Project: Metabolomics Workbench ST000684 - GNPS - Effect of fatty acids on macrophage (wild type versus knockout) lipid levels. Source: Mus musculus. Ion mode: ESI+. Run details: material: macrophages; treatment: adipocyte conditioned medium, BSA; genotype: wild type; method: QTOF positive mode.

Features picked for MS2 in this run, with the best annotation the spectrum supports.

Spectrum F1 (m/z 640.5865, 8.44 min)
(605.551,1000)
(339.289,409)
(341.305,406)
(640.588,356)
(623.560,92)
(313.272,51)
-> Head-group and chain ions give diacylglycerol: DG 18:0_18:1, C39H74O5, [M+NH4]+.
Peak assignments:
  m/z 313.272 C19H37O3+
  m/z 339.289 C21H39O3+
  m/z 341.305 C21H41O3+
  m/z 605.551 C39H73O4+ (H2O + NH3 lost)
  m/z 623.560 C39H75O5+ (NH3 lost)
  m/z 640.588 precursor

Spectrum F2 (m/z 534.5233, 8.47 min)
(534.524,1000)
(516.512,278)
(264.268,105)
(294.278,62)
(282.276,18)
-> Cer 18:1;O2/17:0, C35H69NO3, [M+H-H2O]+; ceramide by its class-specific fragments.
Peak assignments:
  m/z 264.268 C18H34N+
  m/z 294.278 C19H36NO+
  m/z 516.512 C35H66NO+ (H2O lost)
  m/z 534.524 precursor

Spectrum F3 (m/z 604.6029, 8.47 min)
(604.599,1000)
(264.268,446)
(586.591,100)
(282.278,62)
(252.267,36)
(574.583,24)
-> The ion is C40H78NO2+. Likely class: Sphingolipids.
Peak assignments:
  m/z 252.267 C17H34N+
  m/z 264.268 C18H34N+
  m/z 282.278 C18H36NO+
  m/z 586.591 C40H76NO+ (H2O lost)
  m/z 604.599 precursor

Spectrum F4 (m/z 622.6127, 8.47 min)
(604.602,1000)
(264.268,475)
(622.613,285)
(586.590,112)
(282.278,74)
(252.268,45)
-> Head-group and chain ions give ceramide: Cer 18:1;O2/22:0, C40H79NO3, [M+H]+.
Peak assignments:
  m/z 252.268 C17H34N+
  m/z 264.268 C18H34N+
  m/z 282.278 C18H36NO+
  m/z 586.590 C40H76NO+ (2 H2O lost)
  m/z 604.602 C40H78NO2+ (H2O lost)
  m/z 622.613 precursor

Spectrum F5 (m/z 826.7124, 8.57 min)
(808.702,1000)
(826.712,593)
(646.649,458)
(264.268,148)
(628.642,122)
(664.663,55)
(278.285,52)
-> C49H96NO8+; most likely C49H95NO8 as [M+H]+. No structure assigned. Likely class: Sphingolipids.
Peak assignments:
  m/z 264.268 C18H34N+
  m/z 278.285 C19H36N+
  m/z 628.642 C43H82NO+ (C6H14O7 lost)
  m/z 646.649 C43H84NO2+ (C6H12O6 lost)
  m/z 664.663 C43H86NO3+ (C6H10O5 lost)
  m/z 808.702 C49H94NO7+ (H2O lost)
  m/z 826.712 precursor

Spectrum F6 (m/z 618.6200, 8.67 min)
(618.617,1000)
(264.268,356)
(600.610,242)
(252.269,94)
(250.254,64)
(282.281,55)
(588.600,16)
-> The ion is C41H80NO2+. Likely class: Sphingolipids.
Peak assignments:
  m/z 250.254 C17H32N+
  m/z 252.269 C17H34N+
  m/z 264.268 C18H34N+
  m/z 600.610 C41H78NO+ (H2O lost)
  m/z 618.617 precursor

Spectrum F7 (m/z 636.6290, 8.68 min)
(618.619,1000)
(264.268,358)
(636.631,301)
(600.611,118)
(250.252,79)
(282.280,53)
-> [M+H]+ of Cer 18:1;O2/23:0, C41H81NO3 (rule-based lipid annotation).
Peak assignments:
  m/z 250.252 C17H32N+
  m/z 264.268 C18H34N+
  m/z 618.619 C41H80NO2+ (H2O lost)
  m/z 636.631 precursor

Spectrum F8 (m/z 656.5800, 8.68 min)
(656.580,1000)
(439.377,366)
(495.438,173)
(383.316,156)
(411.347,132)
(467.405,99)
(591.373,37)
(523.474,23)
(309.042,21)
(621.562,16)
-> Level 3: TG 36:0 | C39H74O6 | [M+NH4]+.
Peak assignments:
  m/z 383.316 C23H43O4+
  m/z 411.347 C25H47O4+
  m/z 439.377 C27H51O4+
  m/z 495.438 C31H59O4+ (C8H19NO2 lost)
  m/z 656.580 precursor

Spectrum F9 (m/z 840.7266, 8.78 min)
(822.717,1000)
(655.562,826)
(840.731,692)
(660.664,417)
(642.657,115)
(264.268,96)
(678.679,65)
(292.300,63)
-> C50H98NO8+; most likely C50H97NO8 as [M+H]+. No structure assigned. Likely class: Sphingolipids.
Peak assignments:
  m/z 264.268 C18H34N+
  m/z 292.300 C20H38N+
  m/z 642.657 C44H84NO+ (C6H14O7 lost)
  m/z 660.664 C44H86NO2+ (C6H12O6 lost)
  m/z 678.679 C44H88NO3+ (C6H10O5 lost)
  m/z 822.717 C50H96NO7+ (H2O lost)
  m/z 840.731 precursor

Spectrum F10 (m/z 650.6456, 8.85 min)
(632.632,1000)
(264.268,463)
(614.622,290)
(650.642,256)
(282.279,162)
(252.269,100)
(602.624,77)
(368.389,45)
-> Lipid: Cer 18:1;O2/24:0 (C42H83NO3, [M+H]+).
Peak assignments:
  m/z 252.269 C17H34N+
  m/z 264.268 C18H34N+
  m/z 282.279 C18H36NO+
  m/z 368.389 C24H50NO+
  m/z 602.624 C41H80NO+ (CH4O2 lost)
  m/z 614.622 C42H80NO+ (2 H2O lost)
  m/z 632.632 C42H82NO2+ (H2O lost)
  m/z 650.642 precursor

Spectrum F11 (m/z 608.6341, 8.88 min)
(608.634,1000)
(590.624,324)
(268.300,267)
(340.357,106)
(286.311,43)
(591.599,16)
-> C40H82NO2+; most likely C40H81NO2 as [M+H]+. No structure assigned. Likely class: Fatty Acyls.
Structure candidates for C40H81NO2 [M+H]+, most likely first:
  N-[(2S,3R)-3-hydroxyoctadecan-2-yl]docosanamide, CCCCCCCCCCCCCCCCCCCCCC(=O)NC(C)C(O)CCCCCCCCCCCCCCC (30%)
  CCCCCCCCCCCCCCCCCCCCCC(=O)NC(CO)CCCCCCCCCCCCCCCC (in silico) (5%)
  none of these (65%)
Peak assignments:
  m/z 268.300 C18H38N+
  m/z 286.311 C18H40NO+
  m/z 340.357 C22H46NO+
  m/z 590.624 C40H80NO+ (H2O lost)
  m/z 608.634 precursor

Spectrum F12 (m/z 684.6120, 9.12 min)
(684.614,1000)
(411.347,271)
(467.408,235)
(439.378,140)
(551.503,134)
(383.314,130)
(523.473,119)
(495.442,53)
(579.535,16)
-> triacylglycerol; TG 38:0; C41H78O6; [M+NH4]+.
Peak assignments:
  m/z 383.314 C23H43O4+
  m/z 411.347 C25H47O4+
  m/z 439.378 C27H51O4+
  m/z 467.408 C29H55O4+
  m/z 495.442 C31H59O4+ (C10H23NO2 lost)
  m/z 523.473 C33H63O4+ (C8H19NO2 lost)
  m/z 551.503 C35H67O4+ (C6H15NO2 lost)
  m/z 579.535 C37H71O4+ (C4H11NO2 lost)
  m/z 684.614 precursor

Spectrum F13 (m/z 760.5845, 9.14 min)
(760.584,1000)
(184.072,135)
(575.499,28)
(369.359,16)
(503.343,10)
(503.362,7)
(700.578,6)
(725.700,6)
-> phosphatidylcholine; PC 34:1; C42H82NO8P; [M+H]+.
Peak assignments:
  m/z 184.072 C5H15NO4P+
  m/z 575.499 C37H67O4+ (C5H16NO4P lost)
  m/z 760.584 precursor

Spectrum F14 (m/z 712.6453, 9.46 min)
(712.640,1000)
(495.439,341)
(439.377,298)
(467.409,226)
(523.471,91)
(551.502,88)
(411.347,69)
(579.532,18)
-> [M+NH4]+ of TG 40:0, C43H82O6 (rule-based lipid annotation).
Peak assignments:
  m/z 411.347 C25H47O4+
  m/z 439.377 C27H51O4+
  m/z 467.409 C29H55O4+
  m/z 495.439 C31H59O4+
  m/z 523.471 C33H63O4+ (C10H23NO2 lost)
  m/z 551.502 C35H67O4+ (C8H19NO2 lost)
  m/z 579.532 C37H71O4+ (C6H15NO2 lost)
  m/z 712.640 precursor

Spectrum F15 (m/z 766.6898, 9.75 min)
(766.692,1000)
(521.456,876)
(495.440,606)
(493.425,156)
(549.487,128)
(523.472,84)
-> triacylglycerol; TG 44:1; C47H88O6; [M+NH4]+. Sum composition; the individual chains are not resolved.
Peak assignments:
  m/z 493.425 C31H57O4+
  m/z 495.440 C31H59O4+
  m/z 521.456 C33H61O4+
  m/z 523.472 C33H63O4+
  m/z 549.487 C35H65O4+
  m/z 766.692 precursor

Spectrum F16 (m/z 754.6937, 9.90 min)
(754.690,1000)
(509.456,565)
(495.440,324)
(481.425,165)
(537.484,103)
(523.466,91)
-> triacylglycerol; TG 43:0; C46H88O6; [M+NH4]+.
Peak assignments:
  m/z 481.425 C30H57O4+
  m/z 495.440 C31H59O4+
  m/z 509.456 C32H61O4+
  m/z 537.484 C34H65O4+
  m/z 754.690 precursor

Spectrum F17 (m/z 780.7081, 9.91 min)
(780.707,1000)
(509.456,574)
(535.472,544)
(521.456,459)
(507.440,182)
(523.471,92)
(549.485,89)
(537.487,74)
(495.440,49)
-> [M+NH4]+ of TG 45:1, C48H90O6 (rule-based lipid annotation).
Peak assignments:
  m/z 495.440 C31H59O4+
  m/z 507.440 C32H59O4+
  m/z 509.456 C32H61O4+
  m/z 521.456 C33H61O4+
  m/z 523.471 C33H63O4+
  m/z 535.472 C34H63O4+
  m/z 537.487 C34H65O4+
  m/z 549.485 C35H65O4+
  m/z 780.707 precursor

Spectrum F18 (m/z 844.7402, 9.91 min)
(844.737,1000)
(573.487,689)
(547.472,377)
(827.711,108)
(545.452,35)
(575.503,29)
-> Level 3: TG 50:4 | C53H94O6 | [M+NH4]+.
Peak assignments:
  m/z 547.472 C35H63O4+
  m/z 573.487 C37H65O4+
  m/z 575.503 C37H67O4+
  m/z 827.711 C53H95O6+ (NH3 lost)
  m/z 844.737 precursor

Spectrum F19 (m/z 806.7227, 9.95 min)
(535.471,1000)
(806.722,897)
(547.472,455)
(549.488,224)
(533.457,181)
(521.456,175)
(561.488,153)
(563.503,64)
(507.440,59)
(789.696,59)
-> Lipid: TG 47:2 (C50H92O6, [M+NH4]+).
Peak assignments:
  m/z 507.440 C32H59O4+
  m/z 521.456 C33H61O4+
  m/z 533.457 C34H61O4+
  m/z 535.471 C34H63O4+
  m/z 547.472 C35H63O4+
  m/z 549.488 C35H65O4+
  m/z 561.488 C36H65O4+
  m/z 563.503 C36H67O4+
  m/z 789.696 C50H93O6+ (NH3 lost)
  m/z 806.722 precursor

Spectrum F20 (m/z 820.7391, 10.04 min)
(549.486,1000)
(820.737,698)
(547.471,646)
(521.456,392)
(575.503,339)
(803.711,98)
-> triacylglycerol; TG 48:2; C51H94O6; [M+NH4]+.
Peak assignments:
  m/z 521.456 C33H61O4+
  m/z 547.471 C35H63O4+
  m/z 549.486 C35H65O4+
  m/z 575.503 C37H67O4+
  m/z 803.711 C51H95O6+ (NH3 lost)
  m/z 820.737 precursor

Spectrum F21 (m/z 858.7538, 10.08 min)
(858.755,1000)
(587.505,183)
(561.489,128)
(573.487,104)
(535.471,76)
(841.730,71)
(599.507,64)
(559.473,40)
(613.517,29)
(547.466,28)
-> triacylglycerol; TG 51:4; C54H96O6; [M+NH4]+.
Peak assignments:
  m/z 535.471 C34H63O4+
  m/z 559.473 C36H63O4+
  m/z 561.489 C36H65O4+
  m/z 573.487 C37H65O4+
  m/z 587.505 C38H67O4+
  m/z 613.517 C40H69O4+
  m/z 841.730 C54H97O6+ (NH3 lost)
  m/z 858.755 precursor

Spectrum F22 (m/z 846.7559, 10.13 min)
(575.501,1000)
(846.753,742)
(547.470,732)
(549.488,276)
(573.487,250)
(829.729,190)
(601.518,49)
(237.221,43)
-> Lipid: TG 50:3 (C53H96O6, [M+NH4]+).
Peak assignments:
  m/z 237.221 C16H29O+
  m/z 547.470 C35H63O4+
  m/z 549.488 C35H65O4+
  m/z 573.487 C37H65O4+
  m/z 575.501 C37H67O4+
  m/z 601.518 C39H69O4+
  m/z 829.729 C53H97O6+ (NH3 lost)
  m/z 846.753 precursor

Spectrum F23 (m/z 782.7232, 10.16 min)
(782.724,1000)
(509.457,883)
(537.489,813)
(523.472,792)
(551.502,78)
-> [M+NH4]+ of TG 45:0, C48H92O6 (rule-based lipid annotation).
Peak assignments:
  m/z 509.457 C32H61O4+
  m/z 523.472 C33H63O4+
  m/z 537.489 C34H65O4+
  m/z 551.502 C35H67O4+
  m/z 782.724 precursor

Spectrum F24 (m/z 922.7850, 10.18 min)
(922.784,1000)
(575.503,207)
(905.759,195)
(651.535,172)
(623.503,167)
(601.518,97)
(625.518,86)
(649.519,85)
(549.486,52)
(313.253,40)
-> Lipid: TG 56:7 (C59H100O6, [M+NH4]+).
Peak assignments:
  m/z 313.253 C22H33O+
  m/z 549.486 C35H65O4+
  m/z 575.503 C37H67O4+
  m/z 601.518 C39H69O4+
  m/z 623.503 C41H67O4+
  m/z 625.518 C41H69O4+
  m/z 649.519 C43H69O4+
  m/z 651.535 C43H71O4+
  m/z 905.759 C59H101O6+ (NH3 lost)
  m/z 922.784 precursor

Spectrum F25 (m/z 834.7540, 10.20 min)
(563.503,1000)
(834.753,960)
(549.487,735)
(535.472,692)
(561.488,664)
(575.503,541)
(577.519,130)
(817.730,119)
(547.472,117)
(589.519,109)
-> triacylglycerol; TG 49:2; C52H96O6; [M+NH4]+. Only the total of carbons and double bonds is known.
Peak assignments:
  m/z 535.472 C34H63O4+
  m/z 547.472 C35H63O4+
  m/z 549.487 C35H65O4+
  m/z 561.488 C36H65O4+
  m/z 563.503 C36H67O4+
  m/z 575.503 C37H67O4+
  m/z 577.519 C37H69O4+
  m/z 589.519 C38H69O4+
  m/z 817.730 C52H97O6+ (NH3 lost)
  m/z 834.753 precursor

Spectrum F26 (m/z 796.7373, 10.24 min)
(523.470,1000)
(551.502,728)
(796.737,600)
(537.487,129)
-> Lipid: TG 46:0 (C49H94O6, [M+NH4]+).
Peak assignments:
  m/z 523.470 C33H63O4+
  m/z 537.487 C34H65O4+
  m/z 551.502 C35H67O4+
  m/z 796.737 precursor

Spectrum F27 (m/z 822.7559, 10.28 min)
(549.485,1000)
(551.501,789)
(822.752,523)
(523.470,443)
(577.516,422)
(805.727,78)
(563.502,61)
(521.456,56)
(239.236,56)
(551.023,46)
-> Level 3: TG 48:1 | C51H96O6 | [M+NH4]+.
Peak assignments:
  m/z 239.236 C16H31O+
  m/z 521.456 C33H61O4+
  m/z 523.470 C33H63O4+
  m/z 549.485 C35H65O4+
  m/z 551.501 C35H67O4+
  m/z 563.502 C36H67O4+
  m/z 577.516 C37H69O4+
  m/z 805.727 C51H97O6+ (NH3 lost)
  m/z 822.752 precursor

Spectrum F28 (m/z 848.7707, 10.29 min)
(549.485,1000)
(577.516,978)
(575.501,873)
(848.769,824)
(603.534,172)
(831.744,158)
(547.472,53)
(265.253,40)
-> Level 3: TG 50:2 | C53H98O6 | [M+NH4]+.
Peak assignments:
  m/z 265.253 C18H33O+
  m/z 547.472 C35H63O4+
  m/z 549.485 C35H65O4+
  m/z 575.501 C37H67O4+
  m/z 577.516 C37H69O4+
  m/z 603.534 C39H71O4+
  m/z 831.744 C53H99O6+ (NH3 lost)
  m/z 848.769 precursor

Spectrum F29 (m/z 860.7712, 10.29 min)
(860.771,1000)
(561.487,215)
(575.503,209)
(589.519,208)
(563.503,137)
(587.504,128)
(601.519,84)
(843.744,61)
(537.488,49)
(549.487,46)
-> [M+NH4]+ of TG 51:3, C54H98O6 (rule-based lipid annotation).
Peak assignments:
  m/z 537.488 C34H65O4+
  m/z 549.487 C35H65O4+
  m/z 561.487 C36H65O4+
  m/z 563.503 C36H67O4+
  m/z 575.503 C37H67O4+
  m/z 587.504 C38H67O4+
  m/z 589.519 C38H69O4+
  m/z 601.519 C39H69O4+
  m/z 843.744 C54H99O6+ (NH3 lost)
  m/z 860.771 precursor

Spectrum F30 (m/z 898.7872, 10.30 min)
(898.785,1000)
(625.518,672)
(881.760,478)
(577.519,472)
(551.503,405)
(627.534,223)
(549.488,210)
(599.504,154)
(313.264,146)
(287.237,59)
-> Level 3: TG 54:5 | C57H100O6 | [M+NH4]+.
Peak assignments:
  m/z 287.237 C20H31O+
  m/z 549.488 C35H65O4+
  m/z 551.503 C35H67O4+
  m/z 577.519 C37H69O4+
  m/z 599.504 C39H67O4+
  m/z 625.518 C41H69O4+
  m/z 627.534 C41H71O4+
  m/z 881.760 C57H101O6+ (NH3 lost)
  m/z 898.785 precursor

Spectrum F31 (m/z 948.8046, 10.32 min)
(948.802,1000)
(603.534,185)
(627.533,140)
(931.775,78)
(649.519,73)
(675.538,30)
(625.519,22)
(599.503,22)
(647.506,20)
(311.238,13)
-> triacylglycerol; TG 58:8; C61H102O6; [M+NH4]+.
Peak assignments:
  m/z 311.238 C22H31O+
  m/z 599.503 C39H67O4+
  m/z 603.534 C39H71O4+
  m/z 625.519 C41H69O4+
  m/z 627.533 C41H71O4+
  m/z 647.506 C43H67O4+
  m/z 649.519 C43H69O4+
  m/z 675.538 C41H73NO6+•
  m/z 931.775 C61H103O6+ (NH3 lost)
  m/z 948.802 precursor

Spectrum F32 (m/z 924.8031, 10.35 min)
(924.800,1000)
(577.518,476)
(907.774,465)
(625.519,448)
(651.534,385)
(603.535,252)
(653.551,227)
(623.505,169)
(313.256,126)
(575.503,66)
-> Level 3: TG 56:6 | C59H102O6 | [M+NH4]+.
Peak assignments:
  m/z 575.503 C37H67O4+
  m/z 577.518 C37H69O4+
  m/z 603.535 C39H71O4+
  m/z 623.505 C41H67O4+
  m/z 625.519 C41H69O4+
  m/z 651.534 C43H71O4+
  m/z 653.551 C43H73O4+
  m/z 907.774 C59H103O6+ (NH3 lost)
  m/z 924.800 precursor

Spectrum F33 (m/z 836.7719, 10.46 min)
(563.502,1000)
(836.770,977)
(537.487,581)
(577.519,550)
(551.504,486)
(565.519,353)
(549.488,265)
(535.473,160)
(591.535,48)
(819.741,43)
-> Level 3: TG 49:1 | C52H98O6 | [M+NH4]+. Sum composition; the individual chains are not resolved.
Peak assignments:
  m/z 535.473 C34H63O4+
  m/z 537.487 C34H65O4+
  m/z 549.488 C35H65O4+
  m/z 551.504 C35H67O4+
  m/z 563.502 C36H67O4+
  m/z 565.519 C36H69O4+
  m/z 577.519 C37H69O4+
  m/z 591.535 C38H71O4+
  m/z 819.741 C52H99O6+ (NH3 lost)
  m/z 836.770 precursor

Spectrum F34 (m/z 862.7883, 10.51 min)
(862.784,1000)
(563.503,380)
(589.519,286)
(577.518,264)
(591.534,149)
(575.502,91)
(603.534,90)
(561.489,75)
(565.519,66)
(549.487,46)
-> Lipid: TG 51:2 (C54H100O6, [M+NH4]+).
Peak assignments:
  m/z 549.487 C35H65O4+
  m/z 561.489 C36H65O4+
  m/z 563.503 C36H67O4+
  m/z 565.519 C36H69O4+
  m/z 575.502 C37H67O4+
  m/z 577.518 C37H69O4+
  m/z 589.519 C38H69O4+
  m/z 591.534 C38H71O4+
  m/z 603.534 C39H71O4+
  m/z 862.784 precursor

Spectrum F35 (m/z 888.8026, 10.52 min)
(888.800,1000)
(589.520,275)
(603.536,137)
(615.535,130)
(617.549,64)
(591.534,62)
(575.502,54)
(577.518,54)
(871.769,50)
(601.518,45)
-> triacylglycerol; TG 53:3; C56H102O6; [M+NH4]+. Sum composition; the individual chains are not resolved.
Peak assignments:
  m/z 575.502 C37H67O4+
  m/z 577.518 C37H69O4+
  m/z 589.520 C38H69O4+
  m/z 591.534 C38H71O4+
  m/z 601.518 C39H69O4+
  m/z 603.536 C39H71O4+
  m/z 615.535 C40H71O4+
  m/z 617.549 C40H73O4+
  m/z 871.769 C56H103O6+ (NH3 lost)
  m/z 888.800 precursor

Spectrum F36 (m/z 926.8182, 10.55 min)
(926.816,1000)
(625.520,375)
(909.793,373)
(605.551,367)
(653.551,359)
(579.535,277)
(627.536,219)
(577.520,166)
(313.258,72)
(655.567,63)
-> [M+NH4]+ of TG 56:5, C59H104O6 (rule-based lipid annotation).
Peak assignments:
  m/z 577.520 C37H69O4+
  m/z 579.535 C37H71O4+
  m/z 605.551 C39H73O4+
  m/z 625.520 C41H69O4+
  m/z 627.536 C41H71O4+
  m/z 653.551 C43H73O4+
  m/z 655.567 C43H75O4+
  m/z 909.793 C59H105O6+ (NH3 lost)
  m/z 926.816 precursor

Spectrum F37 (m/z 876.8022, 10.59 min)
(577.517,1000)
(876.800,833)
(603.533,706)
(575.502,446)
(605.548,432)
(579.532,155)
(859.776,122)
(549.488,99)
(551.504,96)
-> triacylglycerol; TG 52:2; C55H102O6; [M+NH4]+.
Peak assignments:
  m/z 549.488 C35H65O4+
  m/z 551.504 C35H67O4+
  m/z 575.502 C37H67O4+
  m/z 577.517 C37H69O4+
  m/z 579.532 C37H71O4+
  m/z 603.533 C39H71O4+
  m/z 605.548 C39H73O4+
  m/z 859.776 C55H103O6+ (NH3 lost)
  m/z 876.800 precursor

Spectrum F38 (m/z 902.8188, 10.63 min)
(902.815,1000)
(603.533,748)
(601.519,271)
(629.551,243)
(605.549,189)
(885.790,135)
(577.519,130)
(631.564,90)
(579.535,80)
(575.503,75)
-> Level 3: TG 54:3 | C57H104O6 | [M+NH4]+.
Peak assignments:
  m/z 575.503 C37H67O4+
  m/z 577.519 C37H69O4+
  m/z 579.535 C37H71O4+
  m/z 601.519 C39H69O4+
  m/z 603.533 C39H71O4+
  m/z 605.549 C39H73O4+
  m/z 629.551 C41H73O4+
  m/z 631.564 C41H75O4+
  m/z 885.790 C57H105O6+ (NH3 lost)
  m/z 902.815 precursor
